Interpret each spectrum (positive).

{"spectrumId": "S1", "pepmass": 236.0781, "z": "1+", "peakList": [[84.045,3.91],[126.055,9.21,"C6H8NO2+"],[138.055,5.34,"C7H8NO2+"],[166.072,4.01,"C6H8N5O+"],[178.089,8.17],[194.067,100.00,"C7H8N5O2+"],[208.083,3.68],[218.084,3.10]]}
ID: Composition C9H10N5O3+; not identified further. Likely class: Pteridines and derivatives. Estimated probability 0.98. Retention time: 56 s.

{"spectrumId": "S2", "pepmass": 244.0639, "z": "1+", "peakList": [[107.073,7.52],[112.051,6.46],[122.060,6.51,"C7H8NO+"],[135.068,13.60,"C8H9NO+•"],[139.063,4.75],[150.055,5.32,"C8H8NO2+"],[163.063,21.24,"C9H9NO2+•"],[168.065,26.93,"C8H10NO3+"],[181.073,100.00,"C9H11NO3+•"],[244.066,5.95,"C10H14NO4S+ precursor"]]}
ID: Formula C10H13NO4S ([M+H]+), rings plus double bonds: 5. No structure assigned. Retention time: 58 s.

{"spectrumId": "S3", "pepmass": 250.1077, "z": "1+", "peakList": [[84.045,1.34],[98.060,1.47],[110.060,1.21],[111.044,4.59,"C6H7O2+"],[121.076,1.33],[126.055,1.85,"C6H8NO2+"],[126.091,1.92,"C7H12NO+"],[138.055,1.87,"C7H8NO2+"],[140.070,39.01,"C7H10NO2+"],[144.102,1.44],[146.096,1.44],[152.070,2.39,"C8H10NO2+"],[154.086,1.24],[160.112,1.61,"C11H14N+"],[170.081,1.92,"C8H12NO3+"],[182.081,11.25,"C9H12NO3+"],[186.091,1.26],[188.107,1.51],[190.085,1.36],[191.081,1.22],[204.104,3.58],[204.123,4.09],[205.098,1.57],[206.117,1.65,"C12H16NO2+"],[232.061,1.49],[232.095,3.20],[250.108,100.00,"C13H16NO4+ precursor"]]}
ID: Composition C13H16NO4+; not identified further. Estimated probability 0.98. Retention time: 59 s.

{"spectrumId": "S4", "pepmass": 208.0466, "z": "1+", "peakList": [[81.034,1.48],[84.960,9.25],[102.970,1.86],[120.981,1.10],[122.035,2.96,"C5H4N3O+"],[124.039,1.77],[137.046,1.74,"C5H5N4O+"],[138.091,1.17],[143.997,2.69],[150.055,1.42],[162.041,2.78,"C6H4N5O+"],[162.055,1.21],[162.091,4.97],[164.057,31.74,"C6H6N5O+"],[165.041,3.72,"C6H5N4O2+"],[180.052,31.32,"C6H6N5O2+"],[180.102,1.07],[181.036,5.36,"C6H5N4O3+"],[190.050,1.12],[190.085,5.81],[191.036,1.63],[208.046,100.00,"C7H6N5O3+ precursor"]]}
ID: Formula C7H5N5O3, ion [M+H]+. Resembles Pterin-6-carboxylic acid (Nc1nc(=O)c2nc(C(=O)O)cnc2[nH]1) but not peak for peak; possibly an isomer. Retention time: 61 s.

{"spectrumId": "S5", "pepmass": 303.1089, "z": "1+", "peakList": [[95.024,3.59],[96.044,54.44,"C5H6NO+"],[113.034,100.00,"C4H5N2O2+"],[114.055,3.01],[208.072,79.35,"C9H10N3O3+"]]}
ID: C14H15N4O4+ fits the precursor and fragments; [M+H]+ of C14H14N4O4. Structure not assigned. Retention time: 113 s.

{"spectrumId": "S6", "pepmass": 258.0912, "z": "1+", "peakList": [[85.076,10.61,"C4H9N2+"],[92.049,6.31,"C6H6N+"],[103.087,29.32,"C4H11N2O+"],[108.044,19.18,"C6H6NO+"],[156.011,100.00,"C6H6NO2S+"],[214.066,5.88],[214.134,4.79],[258.089,29.22,"C10H16N3O3S+ precursor"]]}
ID: Ion C10H16N3O3S+, likely [M+H]+ of C10H15N3O3S; structure open. Estimated probability 0.99. Retention time: 123 s.

{"spectrumId": "S7", "pepmass": 354.1662, "z": "1+", "peakList": [[98.060,6.19,"C5H8NO+"],[139.039,6.44,"C7H7O3+"],[154.049,6.01,"C7H8NO3+"],[182.081,6.84,"C9H12NO3+"],[190.086,9.42,"C11H12NO2+"],[192.065,8.02,"C10H10NO3+"],[209.092,17.55,"C10H13N2O3+"],[210.076,34.20,"C10H12NO4+"],[218.081,13.46,"C12H12NO3+"],[227.103,38.09,"C10H15N2O4+"],[236.091,31.76,"C12H14NO4+"],[246.076,13.38,"C13H12NO4+"],[249.124,7.98,"C13H17N2O3+"],[267.134,8.60,"C13H19N2O4+"],[284.158,7.78],[290.104,5.74],[294.144,31.10,"C14H20N3O4+"],[295.129,28.52,"C14H19N2O5+"],[308.112,6.67,"C15H18NO6+"],[309.144,12.26,"C15H21N2O5+"],[312.155,100.00,"C14H22N3O5+"],[318.099,5.77],[318.141,10.96],[319.126,6.21],[336.110,11.99],[336.151,28.96],[337.138,22.20,"C16H21N2O6+"],[354.166,89.99,"C16H24N3O6+ precursor"]]}
ID: Composition C16H24N3O6+; not identified further. Estimated probability 0.94. Retention time: 150 s.

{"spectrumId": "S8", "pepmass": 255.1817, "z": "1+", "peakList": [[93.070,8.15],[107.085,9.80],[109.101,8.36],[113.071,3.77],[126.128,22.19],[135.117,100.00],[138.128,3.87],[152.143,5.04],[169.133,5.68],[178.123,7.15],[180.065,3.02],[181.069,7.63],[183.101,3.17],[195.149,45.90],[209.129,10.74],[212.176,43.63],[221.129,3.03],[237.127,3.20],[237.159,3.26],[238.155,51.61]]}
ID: No confident match or formula. Retention time: 184 s.

{"spectrumId": "S9", "pepmass": 254.1388, "z": "1+", "peakList": [[162.055,25.10],[180.065,100.00,"C9H10NO3+"],[194.117,7.03,"C11H16NO2+"],[208.093,4.63],[236.091,4.15],[236.127,15.95,"C13H18NO3+"]]}
ID: Ion C13H20NO4+, likely [M+H]+ of C13H19NO4; structure open. Estimated probability 0.92. Retention time: 188 s.
Ranked candidates for C13H19NO4 [M+H]+: Hantzsch ester, CCOC(=O)C1=C(C)NC(C)=C(C(=O)OCC)C1 (0.16) | something else (0.84)

{"spectrumId": "S10", "pepmass": 217.0974, "z": "1+", "peakList": [[158.060,11.70,"C10H8NO+"],[171.091,2.04],[175.087,1.89],[189.102,52.73,"C11H13N2O+"],[217.097,100.00,"C12H13N2O2+ precursor"]]}
ID: Composition C12H13N2O2+; not identified further. Estimated probability 1.00. Retention time: 194 s.

{"spectrumId": "S11", "pepmass": 250.0647, "z": "1+", "peakList": [[84.081,3.15],[92.049,11.31,"C6H6N+"],[95.060,25.25,"C5H7N2+"],[108.044,35.15,"C6H6NO+"],[110.060,3.38],[156.011,100.00,"C6H6NO2S+"],[157.007,8.83,"C5H5N2O2S+"],[164.107,3.51],[178.086,4.85],[184.087,48.45,"C11H10N3+"],[190.085,4.48],[204.102,4.81],[206.116,4.97],[232.058,3.66],[232.095,9.13],[232.131,5.57],[235.147,18.93],[250.065,97.43,"C11H12N3O2S+ precursor"]]}
ID: C11H11N3O2S, [M+H]+: Sulfapyridine or an isomer (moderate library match). Nc1ccc(S(=O)(=O)Nc2ccccn2)cc1. Retention time: 199 s.

{"spectrumId": "S12", "pepmass": 265.1549, "z": "1+", "peakList": [[89.107,4.22,"C4H13N2+"],[145.028,18.54,"C9H5O2+"],[177.055,100.00,"C10H9O3+"],[205.099,4.63],[247.108,3.96],[247.143,6.12,"C14H19N2O2+"],[248.128,9.94,"C14H18NO3+"],[265.155,77.88,"C14H21N2O3+ precursor"]]}
ID: [M+H]+ of C14H20N2O3: Feruloylputrescine, COc1cc(C=CC(=O)NCCCCN)ccc1O, or an isomer much like it. Estimated probability 0.98. Retention time: 201 s.
Ranked candidates for C14H20N2O3 [M+H]+: Feruloylputrescine, COc1cc(C=CC(=O)NCCCCN)ccc1O (0.49) | something else (0.51)

{"spectrumId": "S13", "pepmass": 336.1441, "z": "1+", "peakList": [[81.070,5.48,"C6H9+"],[84.044,5.83,"C4H6NO+"],[102.055,14.18,"C4H8NO2+"],[109.065,7.64,"C7H9O+"],[127.075,5.44,"C7H11O2+"],[136.040,4.69,"C7H6NO2+"],[150.055,3.01,"C8H8NO2+"],[152.071,3.07,"C8H10NO2+"],[154.050,4.54,"C7H8NO3+"],[182.081,37.23,"C9H12NO3+"],[190.122,3.24,"C12H16NO+"],[191.082,11.77],[204.101,2.72,"C12H14NO2+"],[234.111,3.00],[239.119,4.07],[242.117,2.78,"C15H16NO2+"],[248.128,2.71,"C14H18NO3+"],[258.115,2.81],[272.129,4.29],[274.147,2.72],[276.126,4.07],[290.140,13.99],[300.126,5.01],[318.099,5.77],[318.137,17.69],[318.174,8.30],[319.128,3.37],[336.146,100.00,"C17H22NO6+ precursor"]]}
ID: Ion C17H22NO6+, likely [M+H]+ of C17H21NO6; structure open. Estimated probability 0.93. Retention time: 205 s.

{"spectrumId": "S14", "pepmass": 286.0842, "z": "1+", "peakList": [[139.031,33.33,"C8H8Cl+"],[147.068,4.10],[182.037,13.66,"C9H9ClNO+"],[194.073,9.41,"C11H13ClN+"],[222.068,51.56,"C12H13ClNO+"],[240.079,13.65,"C12H15ClNO2+"],[268.073,100.00,"C13H15ClNO3+"]]}
ID: Ion C13H17ClNO4+, likely [M+H]+ of C13H16ClNO4; structure open. Likely class: Organooxygen compounds. Estimated probability 0.99. Retention time: 207 s.

{"spectrumId": "S15", "pepmass": 211.1442, "z": "1+", "peakList": [[93.070,1.28,"C7H9+"],[95.049,1.52,"C6H7O+"],[95.060,1.42,"C5H7N2+"],[95.086,1.03,"C7H11+"],[97.076,10.28,"C5H9N2+"],[99.044,4.31,"C5H7O2+"],[105.070,0.98,"C8H9+"],[107.086,0.79,"C8H11+"],[109.065,1.65,"C7H9O+"],[119.085,1.17,"C9H11+"],[123.080,1.73,"C8H11O+"],[124.112,0.79,"C8H14N+"],[133.101,1.85,"C10H13+"],[135.080,2.00,"C9H11O+"],[137.060,0.77,"C8H9O2+"],[141.066,0.90,"C6H9N2O2+"],[147.081,1.41,"C10H11O+"],[150.127,2.10,"C10H16N+"],[151.075,1.28,"C9H11O2+"],[155.081,0.81,"C7H11N2O2+"],[165.091,2.16,"C10H13O2+"],[165.139,14.88,"C10H17N2+"],[166.086,0.84,"C9H12NO2+"],[169.122,0.97,"C10H17O2+"],[193.082,1.24],[193.105,1.27],[193.133,3.05,"C11H17N2O+"],[211.144,100.00,"C11H19N2O2+ precursor"]]}
ID: Ion C11H19N2O2+, likely [M+H]+ of C11H18N2O2; structure open. Estimated probability 0.78. Retention time: 212 s.

{"spectrumId": "S16", "pepmass": 166.1438, "z": "1+", "peakList": [[89.060,5.19,"C4H9O2+"],[96.044,3.99],[103.075,100.00,"C5H11O2+"],[117.091,29.47,"C6H13O2+"],[148.076,8.96],[149.117,29.15,"C7H17O3+"]]}
ID: Ion C7H20NO3+, likely [M+NH4]+ of C7H16O3; structure open. Estimated probability 0.97. Retention time: 216 s.
Ranked candidates for C7H16O3 [M+NH4]+: 1-ethoxy-2-(2-methoxyethoxy)ethane, CCOCCOCCOC (0.07) | 1-ethoxy-2,3-dimethoxypropane, CCOCC(COC)OC (0.03) | something else (0.90)

{"spectrumId": "S17", "pepmass": 352.1395, "z": "1+", "peakList": [[95.086,3.26],[212.107,3.65],[214.085,3.39],[222.149,3.25],[229.110,5.45],[231.102,3.86],[260.128,14.54,"C15H18NO3+"],[288.123,19.26,"C16H18NO4+"],[306.136,6.19],[316.119,6.15],[316.157,3.54],[334.129,100.00,"C17H20NO6+"],[334.169,7.10],[335.112,4.18,"C17H19O7+"],[335.155,3.34],[352.140,82.81,"C17H22NO7+ precursor"]]}
ID: Composition C17H22NO7+; not identified further. Estimated probability 0.93. Retention time: 223 s.

{"spectrumId": "S18", "pepmass": 413.1574, "z": "1+", "peakList": [[109.065,1.76],[151.075,1.70],[161.096,1.70],[201.091,1.87,"C13H13O2+"],[203.106,1.64],[222.077,2.17],[231.103,1.87],[257.117,1.72],[273.146,5.51,"C15H22NaO3+"],[299.126,2.04,"C16H20NaO4+"],[303.122,1.82,"C17H19O5+"],[313.106,1.69],[331.117,2.53,"C18H19O6+"],[332.116,1.84],[349.128,4.28,"C18H21O7+"],[350.126,2.06],[351.157,44.95,"C20H24NaO4+"],[360.152,2.22],[367.152,21.83,"C20H24NaO5+"],[369.169,2.93],[377.119,2.45],[378.116,2.63],[378.158,2.62],[395.124,3.88],[395.175,1.96],[396.125,2.77],[396.170,1.90],[413.157,100.00,"C21H26NaO7+ precursor"]]}
ID: Ion C21H26NaO7+, likely [M+Na]+ of C21H26O7; structure open. Estimated probability 0.93. Retention time: 223 s.

{"spectrumId": "S19", "pepmass": 229.0972, "z": "1+", "peakList": [[110.060,2.67,"C6H8NO+"],[114.055,2.74,"C5H8NO2+"],[123.080,1.73],[146.060,2.06,"C9H8NO+"],[149.107,10.31],[156.065,3.28],[165.091,3.59],[168.042,2.58],[169.050,3.62],[173.092,6.18],[182.084,1.82],[183.092,48.02,"C12H11N2+"],[188.070,2.54,"C11H10NO2+"],[211.086,9.67,"C13H11N2O+"],[229.098,100.00,"C13H13N2O2+ precursor"]]}
ID: Ion C13H13N2O2+, likely [M+H]+ of C13H12N2O2; structure open. Estimated probability 0.90. Retention time: 227 s.

{"spectrumId": "S20", "pepmass": 430.1714, "z": "1+", "peakList": [[109.065,15.99,"C7H9O+"],[161.096,15.39,"C11H13O+"],[175.074,14.54],[189.091,17.10,"C12H13O2+"],[199.112,13.80,"C14H15O+"],[201.091,14.08,"C13H13O2+"],[215.107,16.07,"C14H15O2+"],[227.106,13.71,"C15H15O2+"],[243.101,20.67],[261.112,20.40,"C15H17O4+"],[271.097,19.94,"C16H15O4+"],[289.108,22.30,"C16H17O5+"],[303.123,30.17,"C17H19O5+"],[307.118,18.09,"C16H19O6+"],[313.106,14.78,"C18H17O5+"],[321.133,28.39,"C17H21O6+"],[331.117,35.39,"C18H19O6+"],[331.154,14.78],[335.112,19.34,"C17H19O7+"],[349.128,60.23,"C18H21O7+"],[359.111,24.89,"C19H19O7+"],[359.150,20.68],[367.139,50.45,"C18H23O8+"],[377.123,56.26,"C19H21O8+"],[377.167,26.22,"C16H27NO9+•"],[395.133,100.00,"C19H23O9+"],[412.144,30.65],[413.143,45.28,"C19H25O10+"]]}
ID: Composition C19H28NO10+; not identified further. Estimated probability 1.00. Retention time: 229 s.

{"spectrumId": "S21", "pepmass": 506.3174, "z": "1+", "peakList": [[83.049,4.04,"C5H7O+"],[87.044,15.55,"C4H7O2+"],[89.060,98.63,"C4H9O2+"],[99.044,4.79,"C5H7O2+"],[101.060,15.94,"C5H9O2+"],[113.071,4.28],[125.060,3.36],[131.070,4.25,"C6H11O3+"],[133.086,100.00,"C6H13O3+"],[135.080,3.32],[145.086,18.01,"C7H13O3+"],[167.070,3.28],[171.101,3.36],[175.075,3.88],[177.055,3.41],[177.090,3.50],[177.112,18.36,"C8H17O4+"],[189.112,8.53,"C9H17O4+"],[195.122,5.90,"C8H19O5+"],[195.149,6.99],[213.159,23.63],[214.163,3.57],[294.138,3.97],[470.147,3.69],[471.136,6.27],[488.161,5.79],[489.147,3.46],[489.289,15.38,"C21H45O12+"]]}
ID: Ion C21H48NO12+, likely [M+NH4]+ of C21H44O12; structure open. Estimated probability 0.96. Retention time: 231 s.
Ranked candidates for C21H44O12 [M+NH4]+: OCCOCCOCCOCCOCCOCC(O)COCCOCCOCCOCCO (in silico) (0.06) | OCCOCCOCCOCCOCCOCCOCC(O)COCCOCCOCCO (in silico) (0.06) | something else (0.88)

{"spectrumId": "S22", "pepmass": 329.1400, "z": "1+", "peakList": [[182.096,0.92,"C13H12N+"],[258.103,1.43,"C17H12N3+"],[259.111,3.62,"C17H13N3+•"],[272.118,1.11,"C18H14N3+"],[273.126,9.11,"C18H15N3+•"],[283.110,1.08],[284.118,18.76,"C19H14N3+"],[286.134,2.63,"C19H16N3+"],[300.113,3.60,"C19H14N3O+"],[301.145,0.74],[311.130,15.66],[312.114,2.12,"C20H14N3O+"],[329.141,100.00,"C20H17N4O+ precursor"]]}
ID: Ion C20H17N4O+, likely [M+H]+ of C20H16N4O; structure open. Estimated probability 0.93. Retention time: 236 s.
Ranked candidates for C20H16N4O [M+H]+: O=C1NCCCc2[nH]c3c(ccc4cnc(-c5cccnc5)cc43)c21 (0.06) | O=C1NCCc2c(-c3[nH]c4cccc5c4c3CN5)[nH]c3cccc1c23 (in silico) (0.05) | Cn1ncc2c1CCc1c-2c2c(c3c1[nH]c1ccccc13)CNC2=O (0.04) | something else (0.85)

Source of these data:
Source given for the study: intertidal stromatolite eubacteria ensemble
Instrument: Q Exactive
Sample: extract: methanol (100%); site: S1; method: C18 reverse phase, positive ESI, Q Exactive; material: pool water (dissolved organic matter); setting: stromatolite barrage pool
Title: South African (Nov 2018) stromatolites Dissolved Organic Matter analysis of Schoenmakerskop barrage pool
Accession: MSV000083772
